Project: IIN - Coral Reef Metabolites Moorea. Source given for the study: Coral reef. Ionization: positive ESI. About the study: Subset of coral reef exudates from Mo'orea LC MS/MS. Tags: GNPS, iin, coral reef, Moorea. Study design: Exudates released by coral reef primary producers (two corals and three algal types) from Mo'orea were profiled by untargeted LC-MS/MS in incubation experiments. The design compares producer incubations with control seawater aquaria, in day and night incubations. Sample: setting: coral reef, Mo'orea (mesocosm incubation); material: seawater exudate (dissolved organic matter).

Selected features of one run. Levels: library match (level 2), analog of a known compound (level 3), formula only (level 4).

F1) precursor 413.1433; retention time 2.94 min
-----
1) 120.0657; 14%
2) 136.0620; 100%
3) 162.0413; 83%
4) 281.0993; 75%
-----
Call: Neutral formula C15H20N6O8 ([M+H]+); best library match N6-Threonylcarbamoyladenosine, SMILES CC(O)C(NC(=O)Nc1ncnc2c1ncn2C1OC(CO)C(O)C1O)C(=O)O.
Peak formulas, by exact mass: 120.0657 C4H10NO3+; 136.0620 C5H6N5+ protonated adenine; 162.0413 C6H4N5O+; 281.0993 C10H13N6O4+

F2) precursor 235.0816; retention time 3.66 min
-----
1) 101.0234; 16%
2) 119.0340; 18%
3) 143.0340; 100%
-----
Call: Putatively Trimethyl citrate (C9H14O7, [M+H]+): COC(=O)CC(O)(CC(=O)OC)C(=O)OC.
Peak formulas, by exact mass: 101.0234 C4H5O3+; 119.0340 C4H7O4+; 143.0340 C6H7O4+ loss of C3H8O3

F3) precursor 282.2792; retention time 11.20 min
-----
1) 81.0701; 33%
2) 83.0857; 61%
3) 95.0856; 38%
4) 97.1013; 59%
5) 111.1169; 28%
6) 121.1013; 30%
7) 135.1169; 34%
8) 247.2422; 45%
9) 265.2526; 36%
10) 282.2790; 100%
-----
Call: [M+H]+ of FA 18:1 amide, C18H35NO; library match, given at the level the spectrum supports.
Peak formulas, by exact mass: 81.0701 C6H9+; 83.0857 C6H11+; 95.0856 C7H11+; 97.1013 C7H13+; 111.1169 C8H15+; 121.1013 C9H13+; 135.1169 C10H15+; 247.2422 C18H31+ loss of H2O + NH3; 265.2526 C18H33O+ loss of NH3; 282.2790 C18H36NO+ (precursor)

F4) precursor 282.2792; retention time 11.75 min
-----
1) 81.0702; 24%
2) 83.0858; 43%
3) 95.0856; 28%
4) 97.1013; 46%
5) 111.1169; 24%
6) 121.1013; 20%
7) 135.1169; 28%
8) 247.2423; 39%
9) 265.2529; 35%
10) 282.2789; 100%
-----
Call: FA 18:1 amide, C18H35NO, [M+H]+ (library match). The chain is known only by its carbons and double bonds.
Peak formulas, by exact mass: 81.0702 C6H9+; 83.0858 C6H11+; 95.0856 C7H11+; 97.1013 C7H13+; 111.1169 C8H15+; 121.1013 C9H13+; 135.1169 C10H15+; 247.2423 C18H31+ loss of H2O + NH3; 265.2529 C18H33O+ loss of NH3; 282.2789 C18H36NO+ (precursor)
